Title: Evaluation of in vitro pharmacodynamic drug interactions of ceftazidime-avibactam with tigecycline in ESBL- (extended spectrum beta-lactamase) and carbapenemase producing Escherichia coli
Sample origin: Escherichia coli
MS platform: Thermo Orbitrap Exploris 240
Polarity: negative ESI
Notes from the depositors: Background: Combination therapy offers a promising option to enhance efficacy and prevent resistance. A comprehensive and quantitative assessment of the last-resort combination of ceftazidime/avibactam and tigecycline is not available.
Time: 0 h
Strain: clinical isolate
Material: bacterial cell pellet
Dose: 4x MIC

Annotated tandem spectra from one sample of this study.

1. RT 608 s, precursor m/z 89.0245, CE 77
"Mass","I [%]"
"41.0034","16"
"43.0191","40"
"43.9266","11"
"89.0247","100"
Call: Ion formula C3H5O3-; adduct and structure open.
Peak formulas, by exact mass: m/z 89.0247 C3H5O3- (precursor) | m/z 43.0191 C2H3O- | m/z 41.0034 C2HO-

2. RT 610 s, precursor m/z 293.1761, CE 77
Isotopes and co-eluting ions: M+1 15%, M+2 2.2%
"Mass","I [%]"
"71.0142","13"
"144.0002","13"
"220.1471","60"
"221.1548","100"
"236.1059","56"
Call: The ion is best explained as C17H25O4-.
Peak formulas, by exact mass: m/z 236.1059 C13H16O4-• | m/z 221.1548 C14H21O2- | m/z 220.1471 C14H20O2-• | m/z 71.0142 C3H3O2-

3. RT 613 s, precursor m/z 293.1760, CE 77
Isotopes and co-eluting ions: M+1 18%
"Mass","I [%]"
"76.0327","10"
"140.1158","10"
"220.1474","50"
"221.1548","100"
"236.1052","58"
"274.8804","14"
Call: The ion is best explained as C17H25O4-.
Peak formulas, by exact mass: m/z 236.1052 C13H16O4-• | m/z 221.1548 C14H21O2- | m/z 220.1474 C14H20O2-•

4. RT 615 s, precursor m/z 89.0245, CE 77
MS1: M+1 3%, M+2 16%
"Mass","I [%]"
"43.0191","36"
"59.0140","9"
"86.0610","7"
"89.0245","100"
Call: Ion formula C3H5O3-; adduct and structure open.
Peak formulas, by exact mass: m/z 89.0245 C3H5O3- (precursor) | m/z 59.0140 C2H3O2- | m/z 43.0191 C2H3O-

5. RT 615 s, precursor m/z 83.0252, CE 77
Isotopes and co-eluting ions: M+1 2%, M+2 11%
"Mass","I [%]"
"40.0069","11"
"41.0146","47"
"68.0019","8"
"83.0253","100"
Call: Ion C3H3N2O-, likely [M-H]- of C3H4N2O; structure open.
Peak formulas, by exact mass: m/z 83.0253 C3H3N2O- (precursor) | m/z 68.0019 C2N2O-•
Candidates for C3H4N2O [M-H]-, with the chance of each: N-cyanoacetamide, CC(=O)NC#N (0.43) | not listed (0.57)

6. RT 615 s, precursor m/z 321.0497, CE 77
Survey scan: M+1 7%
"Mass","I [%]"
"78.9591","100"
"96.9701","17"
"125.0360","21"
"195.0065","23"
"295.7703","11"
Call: Ion formula C10H14N2O8P-; adduct and structure open. Class: Pyrimidine nucleotides.
Peak formulas, by exact mass: m/z 195.0065 C5H8O6P- | m/z 125.0360 C5H5N2O2- | m/z 96.9701 H2O4P- | m/z 78.9591 O3P-

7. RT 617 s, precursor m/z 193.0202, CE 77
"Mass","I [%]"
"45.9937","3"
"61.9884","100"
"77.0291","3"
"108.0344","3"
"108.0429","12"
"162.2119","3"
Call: No annotation.

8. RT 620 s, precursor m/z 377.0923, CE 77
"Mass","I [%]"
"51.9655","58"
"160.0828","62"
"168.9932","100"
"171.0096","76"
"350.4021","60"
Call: No annotation.

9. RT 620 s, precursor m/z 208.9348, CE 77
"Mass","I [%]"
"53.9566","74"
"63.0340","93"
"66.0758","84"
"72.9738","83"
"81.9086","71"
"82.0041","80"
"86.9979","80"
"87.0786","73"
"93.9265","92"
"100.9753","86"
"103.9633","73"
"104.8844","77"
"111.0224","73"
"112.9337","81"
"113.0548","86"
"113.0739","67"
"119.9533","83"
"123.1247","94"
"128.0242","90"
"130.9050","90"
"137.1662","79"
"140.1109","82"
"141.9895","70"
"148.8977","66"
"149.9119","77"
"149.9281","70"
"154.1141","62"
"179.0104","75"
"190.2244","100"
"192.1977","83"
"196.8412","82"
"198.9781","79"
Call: No annotation.

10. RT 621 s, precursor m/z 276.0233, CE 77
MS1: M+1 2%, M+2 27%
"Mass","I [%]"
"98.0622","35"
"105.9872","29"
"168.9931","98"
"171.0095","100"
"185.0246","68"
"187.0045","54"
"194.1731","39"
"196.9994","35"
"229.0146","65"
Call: Unknown.

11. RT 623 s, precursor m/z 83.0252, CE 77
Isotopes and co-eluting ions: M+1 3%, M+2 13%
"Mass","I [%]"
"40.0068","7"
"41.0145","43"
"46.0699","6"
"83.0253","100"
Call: Ion C3H3N2O-, likely [M-H]- of C3H4N2O; structure open.
Candidates for C3H4N2O [M-H]-, with the chance of each: N-cyanoacetamide, CC(=O)NC#N (0.43) | not listed (0.57)

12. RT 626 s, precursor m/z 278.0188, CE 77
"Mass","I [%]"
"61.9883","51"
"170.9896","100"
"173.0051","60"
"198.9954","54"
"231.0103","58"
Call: Unknown.

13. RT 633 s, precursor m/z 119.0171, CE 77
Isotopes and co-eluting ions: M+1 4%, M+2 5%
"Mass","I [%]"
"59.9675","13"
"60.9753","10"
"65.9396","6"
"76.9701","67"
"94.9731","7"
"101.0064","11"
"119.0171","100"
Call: Best ion formula, uncertain: C4H7O2S-.
Peak formulas, by exact mass: m/z 119.0171 C4H7O2S- (precursor) | m/z 101.0064 C4H5OS- | m/z 76.9701 CHO2S- | m/z 60.9753 CHOS-

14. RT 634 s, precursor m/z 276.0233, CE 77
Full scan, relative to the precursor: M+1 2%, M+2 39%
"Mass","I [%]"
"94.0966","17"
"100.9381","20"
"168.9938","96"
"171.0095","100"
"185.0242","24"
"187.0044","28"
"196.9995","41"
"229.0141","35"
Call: No confident match or formula.

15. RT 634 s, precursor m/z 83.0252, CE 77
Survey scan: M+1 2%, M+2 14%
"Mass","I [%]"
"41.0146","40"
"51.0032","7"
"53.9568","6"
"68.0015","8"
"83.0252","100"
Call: Ion C3H3N2O-, likely [M-H]- of C3H4N2O; structure open.
Peak formulas, by exact mass: m/z 83.0252 C3H3N2O- (precursor) | m/z 68.0015 C2N2O-•
Candidates for C3H4N2O [M-H]-, with the chance of each: N-cyanoacetamide, CC(=O)NC#N (0.35) | not listed (0.65)

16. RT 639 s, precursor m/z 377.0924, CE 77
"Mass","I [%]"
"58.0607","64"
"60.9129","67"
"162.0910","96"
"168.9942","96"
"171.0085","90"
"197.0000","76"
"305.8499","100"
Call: Unassigned.

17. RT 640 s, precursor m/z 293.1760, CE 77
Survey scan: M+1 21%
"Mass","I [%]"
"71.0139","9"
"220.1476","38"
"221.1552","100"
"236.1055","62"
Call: Ion C17H25O4-, likely [M-H]- of C17H26O4; structure open.
Peak formulas, by exact mass: m/z 236.1055 C13H16O4-• | m/z 221.1552 C14H21O2- | m/z 220.1476 C14H20O2-• | m/z 71.0139 C3H3O2-
Candidates for C17H26O4 [M-H]-, with the chance of each: CC(C)(C)C1=CC(O)(CCC(=O)O)C=C(C(C)(C)C)C1=O (0.37) | CCOC(=O)C1=CC(O)(C(C)(C)C)C(=O)C(C(C)(C)C)=C1 (0.04) | (3,5-ditert-butyl-4-hydroxyphenyl) 3-hydroxypropanoate, CC(C)(C)c1cc(OC(=O)CCO)cc(C(C)(C)C)c1O (0.04) | not listed (0.55)

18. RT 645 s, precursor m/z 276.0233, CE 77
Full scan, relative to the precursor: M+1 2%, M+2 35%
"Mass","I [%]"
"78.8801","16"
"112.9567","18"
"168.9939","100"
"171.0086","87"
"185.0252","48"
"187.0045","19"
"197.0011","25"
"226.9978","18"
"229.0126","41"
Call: Unknown.
